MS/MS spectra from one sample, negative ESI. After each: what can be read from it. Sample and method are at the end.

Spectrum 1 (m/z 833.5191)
241.012	7	C6H10O8P-
255.233	12	C16H31O2-
279.233	13	C18H31O2-
773.591	6
833.519	100	C43H78O13P- (precursor)
-> Lipid PI 34:2 (C43H79O13P, [M-H]-); chains and positions are not fixed. Estimated probability 0.94.

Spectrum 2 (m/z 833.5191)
241.012	7	C6H10O8P-
255.233	12	C16H31O2-
279.233	14	C18H31O2-
773.589	6
833.520	100	C43H78O13P- (precursor)
-> Lipid PI 34:2 (C43H79O13P, [M-H]-); chains and positions are not fixed. Estimated probability 0.94.

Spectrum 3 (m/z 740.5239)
202.079	4
279.233	40	C18H31O2-
281.249	56	C18H33O2-
740.525	100	C41H75NO8P- (precursor)
-> C41H75NO8P-; most likely C41H76NO8P as [M-H]-. No structure assigned. Likely class: Glycerophospholipids. Estimated probability 0.98.

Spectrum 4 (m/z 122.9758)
79.957	16
94.981	21	CH3O3S- (loss of CO)
122.976	100	C2H3O4S- (precursor)
-> C2H3O4S-; most likely C2H4O4S as [M-H]-. No structure assigned. Estimated probability 0.97.
Ranked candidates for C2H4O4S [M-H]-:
Sulfoacetaldehyde, O=CCS(=O)(=O)O (0.48)
oxirane-2-sulfonic acid, O=S(=O)(O)C1CO1 (0.04)
none of these (0.48)

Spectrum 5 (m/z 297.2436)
202.079	4
251.238	5	C17H31O- (loss of CH2O2)
253.254	48	C17H33O- (loss of CO2)
297.244	100	C18H33O3- (precursor)
-> Ion formula C18H33O3-; adduct and structure open. Estimated probability 1.00.

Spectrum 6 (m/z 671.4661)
78.959	11	O3P-
152.996	18	C3H6O5P-
255.233	42	C16H31O2-
279.233	15	C18H31O2-
391.225	22	C19H36O6P-
409.236	8	C19H38O7P-
671.466	100	C37H68O8P- (precursor)
-> PA 16:0_18:2, C37H69O8P, [M-H]-; phosphatidic acid by its class-specific fragments. Chain lengths come from the fragments; sn-positions and double-bond positions are open.

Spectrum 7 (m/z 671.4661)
78.959	11	O3P-
152.996	17	C3H6O5P-
255.233	42	C16H31O2-
279.233	15	C18H31O2-
391.225	21	C19H36O6P-
671.466	100	C37H68O8P- (precursor)
-> [M-H]- of PA 16:0_18:2, C37H69O8P (rule-based lipid annotation).

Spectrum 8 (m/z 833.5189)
96.970	1	H2O4P-
152.996	3	C3H6O5P-
202.079	2
223.001	1	C6H8O7P-
241.012	7	C6H10O8P-
255.233	12	C16H31O2-
259.023	1	C6H12O9P-
279.233	13	C18H31O2-
280.236	1
297.039	1	C9H14O9P-
391.225	1	C19H36O6P-
553.278	1	C25H46O11P-
833.519	100	C43H78O13P- (precursor)
-> [M-H]- of PI 16:0_18:2, C43H79O13P (rule-based lipid annotation). Double-bond positions are not determined.

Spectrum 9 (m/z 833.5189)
152.996	3	C3H6O5P-
202.079	2
223.001	2	C6H8O7P-
241.012	8	C6H10O8P-
255.233	14	C16H31O2-
279.233	15	C18H31O2-
391.225	2	C19H36O6P-
553.277	2	C25H46O11P-
833.518	100	C43H78O13P- (precursor)
-> Level 3: PI 16:0_18:2 | C43H79O13P | [M-H]-. Double-bond positions are not determined.

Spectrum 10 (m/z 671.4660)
78.959	13	O3P-
152.996	19	C3H6O5P-
255.233	48	C16H31O2-
279.233	17	C18H31O2-
391.225	24	C19H36O6P-
409.236	8	C19H38O7P-
671.466	100	C37H68O8P- (precursor)
-> [M-H]- of PA 16:0_18:2, C37H69O8P (rule-based lipid annotation). Double-bond positions are not determined.

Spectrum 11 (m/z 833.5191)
96.970	8	H2O4P-
152.996	8	C3H6O5P-
241.012	12	C6H10O8P-
255.233	26	C16H31O2-
279.233	19	C18H31O2-
833.519	100	C43H78O13P- (precursor)
-> Level 3: PI 16:0_18:2 | C43H79O13P | [M-H]-.

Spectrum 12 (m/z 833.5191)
96.970	8	H2O4P-
152.996	8	C3H6O5P-
202.079	7
241.012	12	C6H10O8P-
255.233	26	C16H31O2-
279.233	19	C18H31O2-
833.519	100	C43H78O13P- (precursor)
-> Head-group and chain ions give phosphatidylinositol: PI 16:0_18:2, C43H79O13P, [M-H]-.

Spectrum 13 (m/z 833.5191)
96.970	8	H2O4P-
152.996	8	C3H6O5P-
241.012	12	C6H10O8P-
255.233	26	C16H31O2-
279.233	19	C18H31O2-
833.519	100	C43H78O13P- (precursor)
-> Level 3: PI 16:0_18:2 | C43H79O13P | [M-H]-.

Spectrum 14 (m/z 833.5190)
241.012	7	C6H10O8P-
255.233	12	C16H31O2-
279.233	14	C18H31O2-
833.518	100	C43H78O13P- (precursor)
-> C43H78O13P-; most likely C43H79O13P as [M-H]-. No structure assigned. Estimated probability 0.98.

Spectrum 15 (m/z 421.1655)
202.079	4
256.038	7
284.033	100	C15H8O6-•
421.166	14	C25H25O6- (precursor)
-> C25H25O6-; most likely C25H26O6 as [M-H]-. No structure assigned. Estimated probability 0.92.

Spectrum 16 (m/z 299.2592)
202.079	4
253.254	24	C17H33O- (loss of CH2O2)
282.995	4
299.259	100	C18H35O3- (precursor)
-> Ion formula C18H35O3-; adduct and structure open. Likely class: Fatty Acyls. Estimated probability 1.00.

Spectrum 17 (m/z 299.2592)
150.989	2
202.079	6
225.223	1
251.238	6	C17H31O- (loss of CH4O2)
253.254	55	C17H33O- (loss of CH2O2)
266.964	1
281.249	1
282.995	3
299.259	100	C18H35O3- (precursor)
-> Ion formula C18H35O3-; adduct and structure open. Likely class: Fatty Acyls. Estimated probability 1.00.

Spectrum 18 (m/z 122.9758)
79.957	17
94.981	22	CH3O3S- (loss of CO)
122.976	100	C2H3O4S- (precursor)
-> C2H3O4S-; most likely C2H4O4S as [M-H]-. No structure assigned. Likely class: Organic sulfonic acids and derivatives. Estimated probability 0.97.
Ranked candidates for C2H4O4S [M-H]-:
Sulfoacetaldehyde, O=CCS(=O)(=O)O (0.48)
oxirane-2-sulfonic acid, O=S(=O)(O)C1CO1 (0.04)
none of these (0.48)

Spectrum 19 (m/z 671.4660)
78.959	10	O3P-
152.996	17	C3H6O5P-
202.079	6
255.233	41	C16H31O2-
279.233	14	C18H31O2-
391.225	21	C19H36O6P-
409.236	7	C19H38O7P-
415.225	5	C21H36O6P-
671.466	100	C37H68O8P- (precursor)
-> Head-group and chain ions give phosphatidic acid: PA 16:0_18:2, C37H69O8P, [M-H]-. Chain lengths come from the fragments; sn-positions and double-bond positions are open.

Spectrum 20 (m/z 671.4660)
78.959	12	O3P-
152.996	18	C3H6O5P-
255.233	45	C16H31O2-
279.233	15	C18H31O2-
391.225	20	C19H36O6P-
409.236	7	C19H38O7P-
671.466	100	C37H68O8P- (precursor)
-> Lipid: PA 16:0_18:2 (C37H69O8P, [M-H]-). Double-bond positions are not determined.

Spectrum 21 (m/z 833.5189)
152.996	3	C3H6O5P-
202.079	2
241.012	7	C6H10O8P-
255.233	12	C16H31O2-
279.233	12	C18H31O2-
833.519	100	C43H78O13P- (precursor)
-> Head-group and chain ions give phosphatidylinositol: PI 16:0_18:2, C43H79O13P, [M-H]-.

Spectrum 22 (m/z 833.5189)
152.996	3	C3H6O5P-
202.079	2
223.002	2	C6H8O7P-
241.012	8	C6H10O8P-
255.233	14	C16H31O2-
279.233	14	C18H31O2-
391.225	2	C19H36O6P-
553.281	2
833.520	100	C43H78O13P- (precursor)
-> Fragments are those of a phosphatidylinositol. Mass fits PI 16:0_18:2, C43H79O13P, as [M-H]-.

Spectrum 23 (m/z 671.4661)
78.959	11	O3P-
152.996	17	C3H6O5P-
202.079	4
255.233	42	C16H31O2-
279.233	15	C18H31O2-
391.225	21	C19H36O6P-
409.236	8	C19H38O7P-
415.225	5	C21H36O6P-
671.466	100	C37H68O8P- (precursor)
-> Level 3: PA 16:0_18:2 | C37H69O8P | [M-H]-. Chain lengths come from the fragments; sn-positions and double-bond positions are open.

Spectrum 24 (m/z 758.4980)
152.996	16	C3H6O5P-
255.233	42	C16H31O2-
279.233	15	C18H31O2-
391.225	14	C19H36O6P-
671.466	47	C37H68O8P- (loss of C3H5NO2)
758.498	100	C40H73NO10P- (precursor)
-> Head-group and chain ions give phosphatidylserine: PS 16:0_18:2, C40H74NO10P, [M-H]-. Chain lengths come from the fragments; sn-positions and double-bond positions are open.

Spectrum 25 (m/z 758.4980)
152.996	17	C3H6O5P-
255.233	41	C16H31O2-
279.233	15	C18H31O2-
391.225	15	C19H36O6P-
671.466	46	C37H68O8P- (loss of C3H5NO2)
758.498	100	C40H73NO10P- (precursor)
-> Lipid: PS 16:0_18:2 (C40H74NO10P, [M-H]-).
